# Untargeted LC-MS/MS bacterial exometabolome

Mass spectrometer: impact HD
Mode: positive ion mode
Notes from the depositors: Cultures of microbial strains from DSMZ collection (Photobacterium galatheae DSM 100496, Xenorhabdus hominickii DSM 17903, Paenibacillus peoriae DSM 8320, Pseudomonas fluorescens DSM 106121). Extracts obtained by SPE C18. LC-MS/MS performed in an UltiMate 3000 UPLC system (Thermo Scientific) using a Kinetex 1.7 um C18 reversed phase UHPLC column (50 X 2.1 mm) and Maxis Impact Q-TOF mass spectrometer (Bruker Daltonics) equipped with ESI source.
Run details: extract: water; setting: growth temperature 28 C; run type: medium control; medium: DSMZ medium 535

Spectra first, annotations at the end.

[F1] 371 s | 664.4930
strong (>30%): 510.4588 509.4526
medium (5-30%): 551.3239 523.4678 519.2554 511.4562 496.2480 495.2551 337.1090 301.1911 [C16H30O3P+] 184.8603 137.0956 [C9H13O+] 128.9161 111.0745 104.9494 97.0586
[F2] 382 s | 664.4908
strong (>30%): 524.4736 523.4693 [C33H63O4+] 509.4533 [C32H61O4+]
medium (5-30%): 525.4760 510.4595 495.2673 268.2437 184.8605 137.0958 [C9H13O+] 125.0927 123.0797 [C8H11O+] 111.0738 109.0590 95.0412
weak (<5%): 607.3851 346.7743 299.2389 228.9580 151.1127 132.9531 97.0564 81.0206
[F3] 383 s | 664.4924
strong (>30%): 524.4721 523.4696 [C33H63O4+] 509.4514
medium (5-30%): 525.4794 510.4574 495.2612 346.7726 299.2447 137.0952 [C9H13O+] 123.0773 111.0748
weak (<5%): 661.4993 551.3259 519.2574 268.2434 225.1994 207.1866 184.8589 109.0597 97.0565 95.0406 83.0382
[F4] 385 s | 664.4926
strong (>30%): 524.4731 523.4705 [C33H63O4+]
medium (5-30%): 661.4868 525.4742 510.4561 509.4511 299.2447 268.2425 184.8621
weak (<5%): 495.2654 439.1942 346.7758 269.2481 268.9758 225.1975 151.1131 [C10H15O+] 137.0958 125.0890 123.0796 109.0587 85.0535 81.0225
[F5] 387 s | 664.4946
strong (>30%): 524.4736 523.4704 [C33H63O4+]
medium (5-30%): 525.4741 510.4592 509.4511 495.2544 268.2456 184.8608 123.0764
weak (<5%): 661.4883 551.3290 346.7731 299.2421 228.9654 225.1975 137.0947 125.0919 111.0744 109.0599 95.0410 85.0537 81.0208

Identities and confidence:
F1 (664.4930): Ion formula C35H71NO8P+; adduct and structure open.
F2 (664.4908): Fragments are those of a phosphatidylethanolamine. Mass fits PE 30:0, C35H70NO8P, as [M+H]+. Sum composition; the individual chains are not resolved.
F3 (664.4924): [M+H]+ of PE 30:0, C35H70NO8P (rule-based lipid annotation). Only the total of carbons and double bonds is known.
F4 (664.4926): [M+H]+ of PE 30:0, C35H70NO8P (rule-based lipid annotation). Only the total of carbons and double bonds is known.
F5 (664.4946): PE 30:0, C35H70NO8P, [M+H]+; phosphatidylethanolamine by its class-specific fragments. Sum composition; the individual chains are not resolved.
